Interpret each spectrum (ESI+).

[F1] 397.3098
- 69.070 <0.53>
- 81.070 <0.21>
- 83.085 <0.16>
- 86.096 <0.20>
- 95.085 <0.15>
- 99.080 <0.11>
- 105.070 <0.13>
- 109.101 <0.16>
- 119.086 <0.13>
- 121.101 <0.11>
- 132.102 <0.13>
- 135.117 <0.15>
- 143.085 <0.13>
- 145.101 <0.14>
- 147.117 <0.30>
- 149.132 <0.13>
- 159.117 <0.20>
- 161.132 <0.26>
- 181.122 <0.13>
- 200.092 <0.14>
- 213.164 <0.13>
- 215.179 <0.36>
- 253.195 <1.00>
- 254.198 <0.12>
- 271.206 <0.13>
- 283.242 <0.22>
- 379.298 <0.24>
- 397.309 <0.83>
Precursor ion composition C27H41O2+; no structure assigned. Elutes at 8.4 min.
Peaks: 397.309: C27H41O2+ (precursor) | 283.242: C21H31+ | 271.206: C19H27O+ | 253.195: C19H25+ | 215.179: C16H23+ | 213.164: C16H21+ | 181.122: C11H17O2+ | 161.132: C12H17+ | 159.117: C12H15+ | 149.132: C11H17+ | 147.117: C11H15+ | 145.101: C11H13+ | 143.085: C11H11+ | 135.117: C10H15+ | 119.086: C9H11+ | 109.101: C8H13+ | 105.070: C8H9+ | 99.080: C6H11O+ | 95.085: C7H11+ | 83.085: C6H11+ | 81.070: C6H9+ | 69.070: C5H9+

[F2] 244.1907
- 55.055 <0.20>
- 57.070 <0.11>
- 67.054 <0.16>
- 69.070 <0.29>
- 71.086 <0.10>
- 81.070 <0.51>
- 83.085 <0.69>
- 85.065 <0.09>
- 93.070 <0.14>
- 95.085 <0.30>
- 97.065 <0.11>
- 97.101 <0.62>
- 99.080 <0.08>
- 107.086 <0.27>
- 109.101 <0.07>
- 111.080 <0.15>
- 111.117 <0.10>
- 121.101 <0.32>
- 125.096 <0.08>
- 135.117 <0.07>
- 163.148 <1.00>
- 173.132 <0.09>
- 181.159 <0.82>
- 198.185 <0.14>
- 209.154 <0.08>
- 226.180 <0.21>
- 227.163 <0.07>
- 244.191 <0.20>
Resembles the [M+H]+ spectrum of Brassylic acid (O=C(O)CCCCCCCCCCCC(=O)O, m/z 245.1747); the precursor differs by +HN -O. That gives C13H25NO3 ([M+H]+). Reads as O replaced by NH (such as acid to amide). The formula is firmer than the structure. Elutes at 8.4 min.
Peaks: 244.191: C13H26NO3+ (precursor) | 227.163: C13H23O3+ (loss of NH3) | 226.180: C13H24NO2+ (loss of H2O) | 209.154: C13H21O2+ (loss of H2O + NH3) | 198.185: C12H24NO+ (loss of CH2O2) | 181.159: C12H21O+ (loss of CH5NO2) | 173.132: C13H17+ (loss of H9NO3) | 163.148: C12H19+ (loss of CH7NO3) | 135.117: C10H15+ | 125.096: C8H13O+ | 111.080: C7H11O+ | 109.101: C8H13+ | 107.086: C8H11+ | 97.101: C7H13+ | 97.065: C6H9O+ | 95.085: C7H11+ | 93.070: C7H9+ | 85.065: C5H9O+ | 83.085: C6H11+ | 81.070: C6H9+ | 71.086: C5H11+ | 69.070: C5H9+ | 67.054: C5H7+ | 57.070: C4H9+ | 55.055: C4H7+

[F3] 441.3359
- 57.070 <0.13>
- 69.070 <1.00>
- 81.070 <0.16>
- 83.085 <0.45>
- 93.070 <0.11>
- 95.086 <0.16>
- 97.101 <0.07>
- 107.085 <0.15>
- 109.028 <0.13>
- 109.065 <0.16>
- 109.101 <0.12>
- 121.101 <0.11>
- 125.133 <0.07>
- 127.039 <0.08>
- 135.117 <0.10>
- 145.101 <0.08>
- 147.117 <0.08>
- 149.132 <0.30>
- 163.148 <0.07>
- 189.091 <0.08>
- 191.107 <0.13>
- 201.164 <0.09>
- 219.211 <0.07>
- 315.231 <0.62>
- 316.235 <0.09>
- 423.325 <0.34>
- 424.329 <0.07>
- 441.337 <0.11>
Composition C29H45O3+; not identified further. Elutes at 8.5 min.
Peaks: 441.337: C29H45O3+ (precursor) | 423.325: C29H43O2+ (loss of H2O) | 315.231: C21H31O2+ | 219.211: C16H27+ | 201.164: C15H21+ | 191.107: C12H15O2+ | 189.091: C12H13O2+ | 163.148: C12H19+ | 149.132: C11H17+ | 147.117: C11H15+ | 145.101: C11H13+ | 135.117: C10H15+ | 127.039: C6H7O3+ | 125.133: C9H17+ | 109.101: C8H13+ | 109.065: C7H9O+ | 109.028: C6H5O2+ | 107.085: C8H11+ | 97.101: C7H13+ | 95.086: C7H11+ | 93.070: C7H9+ | 83.085: C6H11+ | 81.070: C6H9+ | 69.070: C5H9+ | 57.070: C4H9+

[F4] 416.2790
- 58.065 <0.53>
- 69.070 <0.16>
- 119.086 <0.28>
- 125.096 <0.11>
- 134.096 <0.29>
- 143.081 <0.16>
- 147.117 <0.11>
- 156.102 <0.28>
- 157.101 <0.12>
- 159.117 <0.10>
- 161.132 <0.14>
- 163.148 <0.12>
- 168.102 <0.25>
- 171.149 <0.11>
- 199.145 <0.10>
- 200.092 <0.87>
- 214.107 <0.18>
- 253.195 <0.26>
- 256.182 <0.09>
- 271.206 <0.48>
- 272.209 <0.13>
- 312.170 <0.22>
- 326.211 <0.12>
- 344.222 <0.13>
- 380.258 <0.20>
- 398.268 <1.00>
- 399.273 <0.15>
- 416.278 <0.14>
C25H38NO4+; most likely C25H37NO4 as [M+H]+. No structure assigned. Elutes at 8.5 min.
Peaks: 416.278: C25H38NO4+ (precursor) | 398.268: C25H36NO3+ (loss of H2O) | 380.258: C25H34NO2+ (loss of 2 H2O) | 344.222: C21H30NO3+ (loss of C4H8O) | 326.211: C21H28NO2+ (loss of C4H10O2) | 271.206: C19H27O+ | 253.195: C19H25+ | 214.107: C10H16NO4+ | 200.092: C9H14NO4+ | 168.102: C9H14NO2+ | 163.148: C12H19+ | 161.132: C12H17+ | 159.117: C12H15+ | 157.101: C12H13+ | 156.102: C8H14NO2+ | 147.117: C11H15+ | 134.096: C9H12N+ | 125.096: C8H13O+ | 119.086: C9H11+ | 69.070: C5H9+ | 58.065: C3H8N+
Candidates for C25H37NO4 [M+H]+, with the chance of each: CC1CC(C)C2C(C=CC(C3(C)OC3C)C2C(=O)C2=C(O)C(C(C)C)N(C)C2=O)C1: 34% | something else: 66%

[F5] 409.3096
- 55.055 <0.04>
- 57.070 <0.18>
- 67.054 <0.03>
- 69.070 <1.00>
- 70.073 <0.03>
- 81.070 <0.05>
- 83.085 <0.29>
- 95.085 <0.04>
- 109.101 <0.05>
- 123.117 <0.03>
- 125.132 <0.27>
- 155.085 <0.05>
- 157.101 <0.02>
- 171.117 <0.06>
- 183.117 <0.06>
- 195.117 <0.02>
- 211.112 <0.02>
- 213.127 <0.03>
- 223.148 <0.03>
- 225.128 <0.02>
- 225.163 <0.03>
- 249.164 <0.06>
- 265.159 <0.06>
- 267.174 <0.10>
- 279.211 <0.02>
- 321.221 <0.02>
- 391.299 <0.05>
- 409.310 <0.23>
Composition C28H41O2+; not identified further. Elutes at 8.5 min.
Peaks: 409.310: C28H41O2+ (precursor) | 391.299: C28H39O+ (loss of H2O) | 267.174: C19H23O+ | 265.159: C19H21O+ | 249.164: C19H21+ | 183.117: C14H15+ | 171.117: C13H15+ | 155.085: C12H11+ | 125.132: C9H17+ | 109.101: C8H13+ | 95.085: C7H11+ | 83.085: C6H11+ | 81.070: C6H9+ | 69.070: C5H9+ | 57.070: C4H9+
Candidates for C28H40O2 [M+H]+, with the chance of each: Tricholimbrin C, Cc1c2c(cc3c1CCC1(C)C3C(=O)CC1C(C)C=CC(C)C(C)C)CCC(O)C2: 8% | Citreoanthrasteroide A, Cc1c2c(cc3c1C(=O)CC1(C)C3CCC1C(C)C=CC(C)C(C)C)CCC(O)C2: 3% | something else: 89%

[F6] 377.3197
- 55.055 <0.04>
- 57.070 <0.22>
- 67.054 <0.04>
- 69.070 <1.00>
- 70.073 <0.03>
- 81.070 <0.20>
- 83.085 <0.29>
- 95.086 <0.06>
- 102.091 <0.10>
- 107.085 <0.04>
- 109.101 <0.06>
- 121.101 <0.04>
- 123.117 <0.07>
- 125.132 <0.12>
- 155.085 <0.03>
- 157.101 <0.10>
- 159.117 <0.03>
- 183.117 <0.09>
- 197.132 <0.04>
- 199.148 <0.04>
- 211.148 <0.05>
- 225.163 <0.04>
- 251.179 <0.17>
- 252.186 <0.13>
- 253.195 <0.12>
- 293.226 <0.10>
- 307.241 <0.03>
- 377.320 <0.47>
Composition C28H41+; not identified further. Elutes at 8.5 min.
Peaks: 377.320: C28H41+ (precursor) | 293.226: C22H29+ (loss of C6H12) | 253.195: C19H25+ | 252.186: C19H24+• | 251.179: C19H23+ | 211.148: C16H19+ | 199.148: C15H19+ | 197.132: C15H17+ | 183.117: C14H15+ | 157.101: C12H13+ | 125.132: C9H17+ | 123.117: C9H15+ | 109.101: C8H13+ | 95.086: C7H11+ | 83.085: C6H11+ | 81.070: C6H9+ | 69.070: C5H9+ | 67.054: C5H7+ | 57.070: C4H9+

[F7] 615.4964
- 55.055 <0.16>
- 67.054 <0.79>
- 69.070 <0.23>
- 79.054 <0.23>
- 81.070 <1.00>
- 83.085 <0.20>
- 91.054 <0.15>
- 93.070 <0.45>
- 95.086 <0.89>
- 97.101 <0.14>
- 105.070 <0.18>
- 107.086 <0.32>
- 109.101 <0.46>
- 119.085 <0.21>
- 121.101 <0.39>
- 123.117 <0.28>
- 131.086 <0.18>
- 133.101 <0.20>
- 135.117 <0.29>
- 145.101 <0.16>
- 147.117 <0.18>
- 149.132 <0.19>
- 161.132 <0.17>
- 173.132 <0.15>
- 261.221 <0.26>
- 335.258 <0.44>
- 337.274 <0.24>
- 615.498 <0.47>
C39H67O5+; most likely C39H66O5 as [M+H]+. No structure assigned. Likely class: Glycerolipids. Elutes at 8.6 min.
Peaks: 615.498: C39H67O5+ (precursor) | 337.274: C21H37O3+ | 335.258: C21H35O3+ | 261.221: C18H29O+ | 173.132: C13H17+ | 161.132: C12H17+ | 149.132: C11H17+ | 147.117: C11H15+ | 145.101: C11H13+ | 135.117: C10H15+ | 133.101: C10H13+ | 131.086: C10H11+ | 123.117: C9H15+ | 119.085: C9H11+ | 109.101: C8H13+ | 107.086: C8H11+ | 105.070: C8H9+ | 97.101: C7H13+ | 95.086: C7H11+ | 93.070: C7H9+ | 91.054: C7H7+ | 83.085: C6H11+ | 81.070: C6H9+ | 79.054: C6H7+ | 69.070: C5H9+ | 67.054: C5H7+ | 55.055: C4H7+

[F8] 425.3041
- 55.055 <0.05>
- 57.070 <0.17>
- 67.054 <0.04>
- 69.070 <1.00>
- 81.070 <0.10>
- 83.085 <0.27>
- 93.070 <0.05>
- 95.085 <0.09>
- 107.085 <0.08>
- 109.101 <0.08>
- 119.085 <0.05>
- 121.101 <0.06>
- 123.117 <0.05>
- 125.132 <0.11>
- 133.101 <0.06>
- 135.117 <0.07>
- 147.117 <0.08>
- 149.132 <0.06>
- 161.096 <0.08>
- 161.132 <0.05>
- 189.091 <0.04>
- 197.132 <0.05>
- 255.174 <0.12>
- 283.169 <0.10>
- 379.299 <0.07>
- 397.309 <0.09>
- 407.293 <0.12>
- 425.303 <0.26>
Composition C28H41O3+; not identified further. Elutes at 8.6 min.
Peaks: 425.303: C28H41O3+ (precursor) | 407.293: C28H39O2+ (loss of H2O) | 397.309: C27H41O2+ (loss of CO) | 379.299: C27H39O+ (loss of CH2O2) | 283.169: C19H23O2+ | 255.174: C18H23O+ | 197.132: C15H17+ | 161.132: C12H17+ | 161.096: C11H13O+ | 149.132: C11H17+ | 147.117: C11H15+ | 135.117: C10H15+ | 133.101: C10H13+ | 125.132: C9H17+ | 123.117: C9H15+ | 119.085: C9H11+ | 109.101: C8H13+ | 107.085: C8H11+ | 95.085: C7H11+ | 93.070: C7H9+ | 83.085: C6H11+ | 81.070: C6H9+ | 69.070: C5H9+ | 67.054: C5H7+ | 57.070: C4H9+ | 55.055: C4H7+

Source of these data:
Organism: Alternaria
Instrument: Q Exactive
Study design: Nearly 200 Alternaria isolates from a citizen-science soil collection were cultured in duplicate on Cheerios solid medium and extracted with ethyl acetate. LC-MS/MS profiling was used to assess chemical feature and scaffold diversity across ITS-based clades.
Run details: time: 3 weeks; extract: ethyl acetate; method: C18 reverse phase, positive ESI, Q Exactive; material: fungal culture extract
Title: Chemical and Genetic Fungal Diversity
MassIVE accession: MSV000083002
